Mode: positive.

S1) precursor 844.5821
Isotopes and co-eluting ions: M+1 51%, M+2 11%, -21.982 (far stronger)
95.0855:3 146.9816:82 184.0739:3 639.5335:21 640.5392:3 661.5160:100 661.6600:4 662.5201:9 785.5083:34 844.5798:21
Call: Ion C47H84NNaO8P+, likely [M+Na]+ of C47H84NO8P; structure open. Retention time: 724 s. Collision energy 30.
Peaks: 146.9816 = C2H5NaO4P+ | 639.5335 = C42H71O4+ | 785.5083 = C44H75NaO8P+ | 844.5798 = C47H84NNaO8P+ (precursor)

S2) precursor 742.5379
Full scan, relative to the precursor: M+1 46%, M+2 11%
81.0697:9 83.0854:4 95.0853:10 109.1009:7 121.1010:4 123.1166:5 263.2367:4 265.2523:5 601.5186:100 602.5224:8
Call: Lipid: PE 36:3 (C41H76NO8P, [M+H]+). Sum composition; the individual chains are not resolved. Retention time: 725 s. Collision energy 30.
Peaks: 81.0697 = C6H9+ | 83.0854 = C6H11+ | 95.0853 = C7H11+ | 109.1009 = C8H13+ | 121.1010 = C9H13+ | 123.1166 = C9H15+ | 263.2367 = C18H31O+ | 265.2523 = C18H33O+ | 601.5186 = C39H69O4+

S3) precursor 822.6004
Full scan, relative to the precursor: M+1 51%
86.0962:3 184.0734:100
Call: Best ion formula, uncertain: C47H85NO8P+. Retention time: 727 s. Collision energy 30.
Peaks: 184.0734 = C5H15NO4P+

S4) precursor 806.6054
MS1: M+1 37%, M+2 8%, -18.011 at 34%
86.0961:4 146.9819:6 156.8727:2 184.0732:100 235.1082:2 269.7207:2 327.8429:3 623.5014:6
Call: Ion C47H85NO7P+, likely [M+H]+ of C47H84NO7P; structure open. Retention time: 727 s. Collision energy 30.
Peaks: 184.0732 = C5H15NO4P+

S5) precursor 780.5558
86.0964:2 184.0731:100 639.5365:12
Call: The ion is C44H79NO8P+. Class: Glycerophospholipids. Retention time: 735 s. Collision energy 30.
Peaks: 184.0731 = C5H15NO4P+

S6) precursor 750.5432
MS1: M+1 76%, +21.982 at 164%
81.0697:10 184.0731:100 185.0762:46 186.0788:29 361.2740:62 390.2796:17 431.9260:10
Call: The ion is C43H77NO7P+. Retention time: 738 s. Collision energy 30.
Peaks: 81.0697 = C6H9+ | 184.0731 = C5H15NO4P+ | 361.2740 = C23H37O3+

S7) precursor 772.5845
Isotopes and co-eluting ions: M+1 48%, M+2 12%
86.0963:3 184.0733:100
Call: Ion C43H83NO8P+, likely [M+H]+ of C43H82NO8P; structure open. Retention time: 745 s. Collision energy 30.
Peaks: 184.0733 = C5H15NO4P+

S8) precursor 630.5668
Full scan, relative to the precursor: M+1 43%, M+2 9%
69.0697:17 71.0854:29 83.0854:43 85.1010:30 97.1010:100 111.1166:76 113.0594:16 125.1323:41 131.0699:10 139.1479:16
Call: The ion is C37H76NO6+. Retention time: 749 s. Collision energy 30.
Peaks: 69.0697 = C5H9+ | 71.0854 = C5H11+ | 83.0854 = C6H11+ | 85.1010 = C6H13+ | 97.1010 = C7H13+ | 111.1166 = C8H15+ | 113.0594 = C6H9O2+ | 125.1323 = C9H17+ | 131.0699 = C6H11O3+ | 139.1479 = C10H19+

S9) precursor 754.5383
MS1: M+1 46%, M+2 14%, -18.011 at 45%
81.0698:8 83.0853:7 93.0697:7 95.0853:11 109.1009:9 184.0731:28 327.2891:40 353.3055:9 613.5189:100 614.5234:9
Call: The ion is C42H77NO8P+. Retention time: 751 s. Collision energy 30.
Peaks: 81.0698 = C6H9+ | 83.0853 = C6H11+ | 93.0697 = C7H9+ | 95.0853 = C7H11+ | 109.1009 = C8H13+ | 184.0731 = C5H15NO4P+ | 327.2891 = C20H39O3+ | 613.5189 = C40H69O4+

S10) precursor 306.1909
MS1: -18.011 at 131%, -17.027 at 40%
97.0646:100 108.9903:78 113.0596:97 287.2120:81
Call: The ion is C14H28NO6+. Another ion of the same compound would help confirm this. Retention time: 752 s. Collision energy 30.
Peaks: 97.0646 = C6H9O+ | 113.0596 = C6H9O2+

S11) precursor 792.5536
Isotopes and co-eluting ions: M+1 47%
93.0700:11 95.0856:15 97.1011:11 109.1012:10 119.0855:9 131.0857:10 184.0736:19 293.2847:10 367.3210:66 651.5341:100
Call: The ion is C45H79NO8P+. Retention time: 754 s. Collision energy 30.
Peaks: 93.0700 = C7H9+ | 95.0856 = C7H11+ | 97.1011 = C7H13+ | 109.1012 = C8H13+ | 119.0855 = C9H11+ | 131.0857 = C10H11+ | 184.0736 = C5H15NO4P+ | 367.3210 = C23H43O3+ | 651.5341 = C43H71O4+

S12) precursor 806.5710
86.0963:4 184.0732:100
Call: [M+H]+ of PC 38:6, C46H80NO8P. Retention time: 756 s. Collision energy 30.
Peaks: 184.0732 = C5H15NO4P+

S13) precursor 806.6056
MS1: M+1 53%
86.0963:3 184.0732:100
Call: Ion C47H85NO7P+, likely [M+H]+ of C47H84NO7P; structure open. Retention time: 760 s. Collision energy 30.
Peaks: 184.0732 = C5H15NO4P+

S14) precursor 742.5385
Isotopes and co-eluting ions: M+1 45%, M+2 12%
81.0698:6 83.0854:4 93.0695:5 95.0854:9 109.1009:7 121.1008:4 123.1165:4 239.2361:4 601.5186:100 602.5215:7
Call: Fragments are those of a phosphatidylethanolamine. Mass fits PE 36:3, C41H76NO8P, as [M+H]+. Retention time: 762 s. Collision energy 30.
Peaks: 81.0698 = C6H9+ | 93.0695 = C7H9+ | 95.0854 = C7H11+ | 109.1009 = C8H13+ | 121.1008 = C9H13+ | 123.1165 = C9H15+ | 239.2361 = C16H31O+ | 601.5186 = C39H69O4+

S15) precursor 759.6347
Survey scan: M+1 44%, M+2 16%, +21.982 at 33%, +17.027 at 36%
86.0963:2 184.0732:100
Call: Ion C43H88N2O6P+, likely [M+H]+ of C43H87N2O6P; structure open. Retention time: 763 s. Collision energy 30.
Peaks: 184.0732 = C5H15NO4P+

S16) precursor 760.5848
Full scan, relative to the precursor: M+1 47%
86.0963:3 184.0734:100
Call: Ion C42H83NO8P+, likely [M+H]+ of C42H82NO8P; structure open. Retention time: 764 s. Collision energy 30.
Peaks: 184.0734 = C5H15NO4P+

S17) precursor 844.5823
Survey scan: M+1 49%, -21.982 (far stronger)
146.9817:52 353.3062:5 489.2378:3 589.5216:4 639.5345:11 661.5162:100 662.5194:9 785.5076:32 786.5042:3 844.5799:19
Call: Ion C47H84NNaO8P+, likely [M+Na]+ of C47H84NO8P; structure open. Retention time: 766 s. Collision energy 30.
Peaks: 146.9817 = C2H5NaO4P+ | 639.5345 = C42H71O4+ | 785.5076 = C44H75NaO8P+ | 844.5799 = C47H84NNaO8P+ (precursor)

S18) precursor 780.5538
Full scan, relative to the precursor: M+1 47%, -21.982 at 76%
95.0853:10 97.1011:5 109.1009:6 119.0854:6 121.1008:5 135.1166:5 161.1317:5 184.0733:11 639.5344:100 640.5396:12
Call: The ion is C44H79NO8P+. Retention time: 766 s. Collision energy 30.
Peaks: 95.0853 = C7H11+ | 97.1011 = C7H13+ | 109.1009 = C8H13+ | 119.0854 = C9H11+ | 121.1008 = C9H13+ | 135.1166 = C10H15+ | 161.1317 = C12H17+ | 184.0733 = C5H15NO4P+ | 639.5344 = C42H71O4+

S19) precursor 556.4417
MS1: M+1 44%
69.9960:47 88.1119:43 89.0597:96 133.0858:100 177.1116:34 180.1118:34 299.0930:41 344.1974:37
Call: The ion is C28H62NO9+. Retention time: 767 s. Collision energy 30.
Peaks: 89.0597 = C4H9O2+ | 133.0858 = C6H13O3+ | 177.1116 = C8H17O4+

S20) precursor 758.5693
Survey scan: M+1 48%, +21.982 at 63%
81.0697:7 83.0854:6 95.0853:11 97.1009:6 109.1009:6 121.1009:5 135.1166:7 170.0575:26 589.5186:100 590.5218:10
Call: Ion C42H81NO8P+, likely [M+H]+ of C42H80NO8P; structure open. Class: Glycerophospholipids. Retention time: 769 s. Collision energy 30.
Peaks: 81.0697 = C6H9+ | 83.0854 = C6H11+ | 95.0853 = C7H11+ | 97.1009 = C7H13+ | 109.1009 = C8H13+ | 121.1009 = C9H13+ | 135.1166 = C10H15+ | 170.0575 = C4H13NO4P+ | 589.5186 = C38H69O4+
Possible structures for C42H80NO8P [M+H]+ (probability): CCCCCCCC=CCCCCCCCC(=O)OCC(COP(=O)(O)OCCN(C)C)OC(=O)CCCCCCCC=CCCCCCCCC (in silico): 8% | PE-NMe2(20:2(11Z,14Z)/15:0), CCCCCC=CCC=CCCCCCCCCCC(=O)OCC(COP(=O)(O)OCCN(C)C)OC(=O)CCCCCCCCCCCCCC: 4% | CCCCCCCC=CCCCCCCCC(=O)OC(COC(=O)CCCCCCCC=CCCCCCCCC)COP(=O)(O)OCCN(C)C (in silico): 3% | something else: 85%

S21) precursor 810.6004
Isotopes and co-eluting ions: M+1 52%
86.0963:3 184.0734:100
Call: Ion C46H85NO8P+, likely [M+H]+ of C46H84NO8P; structure open. Retention time: 771 s. Collision energy 30.
Peaks: 184.0734 = C5H15NO4P+

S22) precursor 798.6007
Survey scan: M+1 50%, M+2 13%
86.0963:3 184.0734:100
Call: Best ion formula, uncertain: C45H85NO8P+. Retention time: 772 s. Collision energy 30.
Peaks: 184.0734 = C5H15NO4P+

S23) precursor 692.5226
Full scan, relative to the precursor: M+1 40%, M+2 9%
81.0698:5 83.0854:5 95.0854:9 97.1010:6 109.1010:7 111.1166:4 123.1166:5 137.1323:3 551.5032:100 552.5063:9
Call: Lipid: PE 32:0 (C37H74NO8P, [M+H]+). Retention time: 774 s. Collision energy 30.
Peaks: 81.0698 = C6H9+ | 83.0854 = C6H11+ | 95.0854 = C7H11+ | 97.1010 = C7H13+ | 109.1010 = C8H13+ | 123.1166 = C9H15+ | 551.5032 = C35H67O4+

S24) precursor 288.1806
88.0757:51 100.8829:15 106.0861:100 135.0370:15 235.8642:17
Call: The ion is C14H26NO5+. Retention time: 776 s. Collision energy 30.
Peaks: 88.0757 = C4H10NO+ | 106.0861 = C4H12NO2+

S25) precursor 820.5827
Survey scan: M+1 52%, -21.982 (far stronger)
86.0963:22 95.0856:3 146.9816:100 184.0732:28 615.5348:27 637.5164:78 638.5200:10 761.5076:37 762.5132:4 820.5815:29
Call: Best ion formula, uncertain: C45H84NNaO8P+. Retention time: 778 s. Collision energy 30.
Peaks: 86.0963 = C5H12N+ | 146.9816 = C2H5NaO4P+ | 615.5348 = C40H71O4+ | 761.5076 = C42H75NaO8P+ | 820.5815 = C45H84NNaO8P+ (precursor)

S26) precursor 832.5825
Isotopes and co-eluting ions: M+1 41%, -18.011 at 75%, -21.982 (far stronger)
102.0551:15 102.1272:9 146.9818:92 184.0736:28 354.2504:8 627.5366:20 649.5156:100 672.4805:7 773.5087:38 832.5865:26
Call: Ion C46H84NNaO8P+, likely [M+Na]+ of C46H84NO8P; structure open. Retention time: 779 s. Collision energy 30.
Peaks: 102.0551 = C4H8NO2+ | 102.1272 = C6H16N+ | 146.9818 = C2H5NaO4P+ | 627.5366 = C44H69NO+• | 773.5087 = C43H75NaO8P+ | 832.5865 = C46H84NNaO8P+ (precursor)

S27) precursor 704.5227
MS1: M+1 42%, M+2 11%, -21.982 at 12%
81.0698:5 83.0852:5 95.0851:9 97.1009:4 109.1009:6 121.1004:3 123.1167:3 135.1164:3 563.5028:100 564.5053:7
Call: Fragments are those of a phosphatidylethanolamine. Mass fits PE 33:1, C38H74NO8P, as [M+H]+. Retention time: 780 s. Collision energy 30.
Peaks: 81.0698 = C6H9+ | 83.0852 = C6H11+ | 95.0851 = C7H11+ | 109.1009 = C8H13+ | 563.5028 = C36H67O4+

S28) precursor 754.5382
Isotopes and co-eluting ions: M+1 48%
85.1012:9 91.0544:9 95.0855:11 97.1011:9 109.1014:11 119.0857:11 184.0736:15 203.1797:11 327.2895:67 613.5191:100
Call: The ion is C42H77NO8P+. Retention time: 781 s. Collision energy 30.
Peaks: 85.1012 = C6H13+ | 91.0544 = C7H7+ | 95.0855 = C7H11+ | 97.1011 = C7H13+ | 109.1014 = C8H13+ | 119.0857 = C9H11+ | 184.0736 = C5H15NO4P+ | 203.1797 = C15H23+ | 327.2895 = C20H39O3+ | 613.5191 = C40H69O4+

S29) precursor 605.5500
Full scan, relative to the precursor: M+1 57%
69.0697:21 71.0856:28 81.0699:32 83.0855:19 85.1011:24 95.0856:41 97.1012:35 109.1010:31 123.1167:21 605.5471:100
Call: The ion is C39H73O4+. Class: Glycerolipids. Retention time: 787 s. Collision energy 30.
Peaks: 69.0697 = C5H9+ | 71.0856 = C5H11+ | 81.0699 = C6H9+ | 83.0855 = C6H11+ | 85.1011 = C6H13+ | 95.0856 = C7H11+ | 97.1012 = C7H13+ | 109.1010 = C8H13+ | 123.1167 = C9H15+ | 605.5471 = C39H73O4+ (precursor)

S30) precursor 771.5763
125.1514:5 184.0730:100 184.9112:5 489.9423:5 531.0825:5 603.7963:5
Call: Not annotated. Retention time: 789 s. Collision energy 30.

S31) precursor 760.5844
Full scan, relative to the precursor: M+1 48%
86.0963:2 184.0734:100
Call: Ion C42H83NO8P+, likely [M+H]+ of C42H82NO8P; structure open. Class: Glycerophospholipids. Retention time: 792 s. Collision energy 30.
Peaks: 184.0734 = C5H15NO4P+

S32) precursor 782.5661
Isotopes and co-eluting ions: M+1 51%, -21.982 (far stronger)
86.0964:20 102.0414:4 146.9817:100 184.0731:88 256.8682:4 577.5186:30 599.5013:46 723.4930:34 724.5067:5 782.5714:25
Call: [M+Na]+ of PC 34:1, C42H82NO8P. Retention time: 794 s. Collision energy 30.
Peaks: 86.0964 = C5H12N+ | 146.9817 = C2H5NaO4P+ | 577.5186 = C37H69O4+ | 723.4930 = C39H73NaO8P+ | 782.5714 = C42H82NNaO8P+ (precursor)

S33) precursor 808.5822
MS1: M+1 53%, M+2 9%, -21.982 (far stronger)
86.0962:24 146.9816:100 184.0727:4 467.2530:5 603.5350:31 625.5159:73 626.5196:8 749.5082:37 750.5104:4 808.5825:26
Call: The ion is C44H84NNaO8P+. Retention time: 797 s. Collision energy 30.
Peaks: 86.0962 = C5H12N+ | 146.9816 = C2H5NaO4P+ | 467.2530 = C23H41NaO6P+ | 603.5350 = C39H71O4+ | 749.5082 = C41H75NaO8P+ | 808.5825 = C44H84NNaO8P+ (precursor)

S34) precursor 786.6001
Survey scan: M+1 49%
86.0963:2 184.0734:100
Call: The ion is C44H85NO8P+. Retention time: 798 s. Collision energy 30.
Peaks: 184.0734 = C5H15NO4P+

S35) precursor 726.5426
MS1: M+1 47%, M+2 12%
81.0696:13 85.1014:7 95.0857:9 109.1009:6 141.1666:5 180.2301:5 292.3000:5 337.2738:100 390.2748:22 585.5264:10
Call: The ion is C41H77NO7P+. Retention time: 800 s. Collision energy 30.
Peaks: 81.0696 = C6H9+ | 85.1014 = C6H13+ | 95.0857 = C7H11+ | 109.1009 = C8H13+ | 292.3000 = C20H38N+ | 337.2738 = C21H37O3+ | 390.2748 = C24H38O4+•

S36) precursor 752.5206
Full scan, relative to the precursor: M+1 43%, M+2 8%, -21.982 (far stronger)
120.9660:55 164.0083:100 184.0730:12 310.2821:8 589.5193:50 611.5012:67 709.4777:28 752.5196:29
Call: The ion is C40H76NNaO8P+. Retention time: 801 s. Collision energy 30.
Peaks: 164.0083 = C2H8NNaO4P+ | 589.5193 = C38H69O4+ | 709.4777 = C38H71NaO8P+ | 752.5196 = C40H76NNaO8P+ (precursor)

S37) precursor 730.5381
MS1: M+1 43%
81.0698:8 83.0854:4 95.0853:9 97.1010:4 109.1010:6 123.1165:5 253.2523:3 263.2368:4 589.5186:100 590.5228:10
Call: Lipid: PE 35:2 (C40H76NO8P, [M+H]+). Retention time: 803 s. Collision energy 30.
Peaks: 81.0698 = C6H9+ | 95.0853 = C7H11+ | 109.1010 = C8H13+ | 123.1165 = C9H15+ | 589.5186 = C38H69O4+

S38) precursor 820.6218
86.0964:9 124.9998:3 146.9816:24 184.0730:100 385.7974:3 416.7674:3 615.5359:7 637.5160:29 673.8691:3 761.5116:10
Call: Ion C48H87NO7P+, likely [M+H]+ of C48H86NO7P; structure open. Retention time: 806 s. Collision energy 30.
Peaks: 86.0964 = C5H12N+ | 184.0730 = C5H15NO4P+ | 637.5160 = C35H74O7P+

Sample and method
Organism: Caenorhabditis elegans
Instrument: Thermo Orbitrap ID-X Tribrid
Material: whole worms (day 1 adults)
Genotype: wild type
Method: positive mode lipidomics, C18
Time: day 1 adult
Medium: NGM plates with OP50, 51 mM NaCl
This injection: sample source: C.Elegans tissue
Data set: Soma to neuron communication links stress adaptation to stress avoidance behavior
